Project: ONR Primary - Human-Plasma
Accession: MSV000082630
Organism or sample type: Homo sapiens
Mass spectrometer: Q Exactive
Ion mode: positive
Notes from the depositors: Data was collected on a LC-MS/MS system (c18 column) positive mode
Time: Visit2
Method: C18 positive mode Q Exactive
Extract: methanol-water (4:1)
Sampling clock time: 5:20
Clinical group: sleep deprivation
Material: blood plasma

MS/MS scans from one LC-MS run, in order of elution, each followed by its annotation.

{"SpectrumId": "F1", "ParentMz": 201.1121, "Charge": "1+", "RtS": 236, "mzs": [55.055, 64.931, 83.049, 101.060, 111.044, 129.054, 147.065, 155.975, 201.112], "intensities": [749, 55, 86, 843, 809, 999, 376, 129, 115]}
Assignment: The ion is C10H17O4+.
Annotated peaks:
- 55.055 C4H7+ (loss of C6H10O4)
- 83.049 C5H7O+ (loss of C5H10O3)
- 101.060 C5H9O2+ (loss of C5H8O2)
- 111.044 C6H7O2+ (loss of C4H10O2)
- 129.054 C6H9O3+ (loss of C4H8O)
- 147.065 C6H11O4+ (loss of C4H6)
- 201.112 C10H17O4+ (precursor)

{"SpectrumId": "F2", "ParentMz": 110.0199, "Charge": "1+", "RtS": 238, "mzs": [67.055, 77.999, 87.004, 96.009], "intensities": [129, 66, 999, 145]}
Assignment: No annotation.

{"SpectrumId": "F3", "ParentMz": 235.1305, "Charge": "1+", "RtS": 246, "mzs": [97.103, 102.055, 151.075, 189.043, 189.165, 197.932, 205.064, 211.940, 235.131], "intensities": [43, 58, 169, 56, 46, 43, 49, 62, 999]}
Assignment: No confident match or formula.

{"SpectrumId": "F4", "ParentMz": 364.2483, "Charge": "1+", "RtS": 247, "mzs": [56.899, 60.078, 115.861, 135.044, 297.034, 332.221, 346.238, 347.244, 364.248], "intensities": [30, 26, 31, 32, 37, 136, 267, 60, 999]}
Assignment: The ion is C21H34NO4+.
Annotated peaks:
- 135.044 C8H7O2+
- 332.221 C20H30NO3+ (loss of CH4O)
- 346.238 C21H32NO3+ (loss of H2O)
- 364.248 C21H34NO4+ (precursor)

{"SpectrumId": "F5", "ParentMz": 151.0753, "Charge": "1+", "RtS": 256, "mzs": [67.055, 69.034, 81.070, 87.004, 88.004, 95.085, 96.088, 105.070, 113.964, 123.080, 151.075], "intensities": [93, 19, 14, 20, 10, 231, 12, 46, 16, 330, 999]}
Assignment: The ion is C9H11O2+.
Annotated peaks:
- 67.055 C5H7+ (loss of C4H4O2)
- 69.034 C4H5O+ (loss of C5H6O)
- 81.070 C6H9+ (loss of C3H2O2)
- 95.085 C7H11+ (loss of C2O2)
- 105.070 C8H9+ (loss of CH2O2)
- 123.080 C8H11O+ (loss of CO)
- 151.075 C9H11O2+ (precursor)

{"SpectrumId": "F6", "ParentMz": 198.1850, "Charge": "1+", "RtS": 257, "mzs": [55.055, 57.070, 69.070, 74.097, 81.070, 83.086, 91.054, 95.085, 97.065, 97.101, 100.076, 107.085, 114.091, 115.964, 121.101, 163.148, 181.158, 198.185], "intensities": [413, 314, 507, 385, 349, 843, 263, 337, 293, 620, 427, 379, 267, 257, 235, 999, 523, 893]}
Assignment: The ion is C12H24NO+.
Annotated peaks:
- 55.055 C4H7+ (loss of C8H17NO)
- 57.070 C4H9+ (loss of C8H15NO)
- 69.070 C5H9+ (loss of C7H15NO)
- 74.097 C4H12N+ (loss of C8H12O)
- 81.070 C6H9+ (loss of C6H15NO)
- 83.086 C6H11+ (loss of C6H13NO)
- 91.054 C7H7+ (loss of C5H17NO)
- 95.085 C7H11+ (loss of C5H13NO)
- 97.065 C6H9O+ (loss of C6H15N)
- 97.101 C7H13+ (loss of C5H11NO)
- 100.076 C5H10NO+ (loss of C7H14)
- 107.085 C8H11+ (loss of C4H13NO)
- 114.091 C6H12NO+ (loss of C6H12)
- 121.101 C9H13+ (loss of C3H11NO)
- 163.148 C12H19+ (loss of H2O + NH3)
- 181.158 C12H21O+ (loss of NH3)
- 198.185 C12H24NO+ (precursor)

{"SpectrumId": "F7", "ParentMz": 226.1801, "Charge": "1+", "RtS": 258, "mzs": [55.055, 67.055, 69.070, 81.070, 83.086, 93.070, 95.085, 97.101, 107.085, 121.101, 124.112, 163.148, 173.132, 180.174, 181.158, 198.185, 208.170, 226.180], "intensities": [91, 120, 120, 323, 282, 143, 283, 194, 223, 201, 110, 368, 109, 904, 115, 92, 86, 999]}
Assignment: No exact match. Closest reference: FA 13:1;O2 ([M+H-H2O]+ 227.1642), shifted by -0.9840 (+HN -O). Ion formula C13H24NO2+. Probably O replaced by NH (such as acid to amide); the site is not known. Treat the relationship as a lead only.
Annotated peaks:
- 55.055 C4H7+ (loss of C9H17NO2)
- 67.055 C5H7+ (loss of C8H17NO2)
- 69.070 C5H9+ (loss of C8H15NO2)
- 81.070 C6H9+ (loss of C7H15NO2)
- 83.086 C6H11+ (loss of C7H13NO2)
- 93.070 C7H9+ (loss of C6H15NO2)
- 95.085 C7H11+ (loss of C6H13NO2)
- 97.101 C7H13+ (loss of C6H11NO2)
- 107.085 C8H11+ (loss of C5H13NO2)
- 121.101 C9H13+ (loss of C4H11NO2)
- 124.112 C8H14N+ (loss of C5H10O2)
- 163.148 C12H19+ (loss of CH5NO2)
- 180.174 C12H22N+ (loss of CH2O2)
- 181.158 C12H21O+ (loss of CH3NO)
- 226.180 C13H24NO2+ (precursor)

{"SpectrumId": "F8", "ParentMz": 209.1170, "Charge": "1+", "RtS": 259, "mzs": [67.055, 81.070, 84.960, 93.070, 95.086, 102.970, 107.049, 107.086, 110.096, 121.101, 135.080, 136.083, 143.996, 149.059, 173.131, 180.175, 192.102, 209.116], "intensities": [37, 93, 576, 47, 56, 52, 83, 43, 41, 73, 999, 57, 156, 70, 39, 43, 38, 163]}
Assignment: The ion is C12H17O3+.
Annotated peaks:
- 81.070 C6H9+ (loss of C6H8O3)
- 93.070 C7H9+ (loss of C5H8O3)
- 95.086 C7H11+ (loss of C5H6O3)
- 107.049 C7H7O+ (loss of C5H10O2)
- 107.086 C8H11+ (loss of C4H6O3)
- 121.101 C9H13+ (loss of C3H4O3)
- 135.080 C9H11O+ (loss of C3H6O2)
- 149.059 C9H9O2+ (loss of C3H8O)
- 209.116 C12H17O3+ (precursor)

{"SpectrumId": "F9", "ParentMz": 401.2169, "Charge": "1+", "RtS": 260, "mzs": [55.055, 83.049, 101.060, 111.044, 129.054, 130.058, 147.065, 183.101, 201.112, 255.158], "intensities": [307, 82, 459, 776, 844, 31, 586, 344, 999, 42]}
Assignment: The ion is C20H33O8+. Likely class: Carboxylic acids and derivatives.
Annotated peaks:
- 55.055 C4H7+
- 83.049 C5H7O+
- 101.060 C5H9O2+
- 111.044 C6H7O2+
- 129.054 C6H9O3+
- 147.065 C6H11O4+
- 183.101 C10H15O3+
- 201.112 C10H17O4+
- 255.158 C14H23O4+ (loss of C6H10O4)

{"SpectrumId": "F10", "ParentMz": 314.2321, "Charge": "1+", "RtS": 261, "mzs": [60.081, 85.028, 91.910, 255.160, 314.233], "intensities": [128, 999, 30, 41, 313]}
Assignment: Lipid: CAR 10:1 (C17H31NO4, [M+H]+).
Annotated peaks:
- 60.081 C3H10N+
- 85.028 C4H5O2+
- 255.160 C14H23O4+ (loss of C3H9N)
- 314.233 C17H32NO4+ (precursor)

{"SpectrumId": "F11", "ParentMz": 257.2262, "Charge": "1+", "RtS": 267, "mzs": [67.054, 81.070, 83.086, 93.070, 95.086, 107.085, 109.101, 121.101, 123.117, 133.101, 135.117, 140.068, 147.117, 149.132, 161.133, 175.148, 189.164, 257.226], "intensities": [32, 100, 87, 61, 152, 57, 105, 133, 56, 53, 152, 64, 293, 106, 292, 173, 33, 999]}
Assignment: The ion is C19H29+. Likely class: Steroids and steroid derivatives.
Annotated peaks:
- 67.054 C5H7+ (loss of C14H22)
- 81.070 C6H9+ (loss of C13H20)
- 83.086 C6H11+ (loss of C13H18)
- 93.070 C7H9+ (loss of C12H20)
- 95.086 C7H11+ (loss of C12H18)
- 107.085 C8H11+ (loss of C11H18)
- 109.101 C8H13+ (loss of C11H16)
- 121.101 C9H13+ (loss of C10H16)
- 123.117 C9H15+ (loss of C10H14)
- 133.101 C10H13+ (loss of C9H16)
- 135.117 C10H15+ (loss of C9H14)
- 147.117 C11H15+ (loss of C8H14)
- 149.132 C11H17+ (loss of C8H12)
- 161.133 C12H17+ (loss of C7H12)
- 175.148 C13H19+ (loss of C6H10)
- 189.164 C14H21+ (loss of C5H8)
- 257.226 C19H29+ (precursor)
Chance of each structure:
- Androstane-3,17-diol, CC12CCC3C(CCC4CC(O)CCC43C)C1CCC2O as [M+H-2H2O]+ 0.17
- CC12CCCC1C1CC=C3CC(O)CCC3(C)C1CC2 as [M+H-H2O]+ 0.09
- CC12CCCC=C1CCC1C2CCC2(C)C(O)CCC12 as [M+H-H2O]+ 0.09
- something else 0.65

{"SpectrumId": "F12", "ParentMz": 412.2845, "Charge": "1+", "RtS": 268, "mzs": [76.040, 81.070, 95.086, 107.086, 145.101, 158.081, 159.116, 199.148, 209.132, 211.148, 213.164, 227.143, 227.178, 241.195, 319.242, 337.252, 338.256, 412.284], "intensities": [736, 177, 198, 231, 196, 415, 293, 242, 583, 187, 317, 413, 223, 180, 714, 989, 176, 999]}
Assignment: The ion is C26H38NO3+. Likely class: Steroids and steroid derivatives.
Annotated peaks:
- 76.040 C2H6NO2+
- 81.070 C6H9+
- 95.086 C7H11+
- 107.086 C8H11+
- 145.101 C11H13+
- 158.081 C7H12NO3+
- 159.116 C12H15+
- 199.148 C15H19+
- 209.132 C16H17+
- 211.148 C16H19+
- 213.164 C16H21+ (loss of C10H17NO3)
- 227.143 C16H19O+ (loss of C10H19NO2)
- 227.178 C17H23+ (loss of C9H15NO3)
- 241.195 C18H25+ (loss of C8H13NO3)
- 319.242 C24H31+ (loss of C2H7NO3)
- 337.252 C24H33O+ (loss of C2H5NO2)
- 412.284 C26H38NO3+ (precursor)
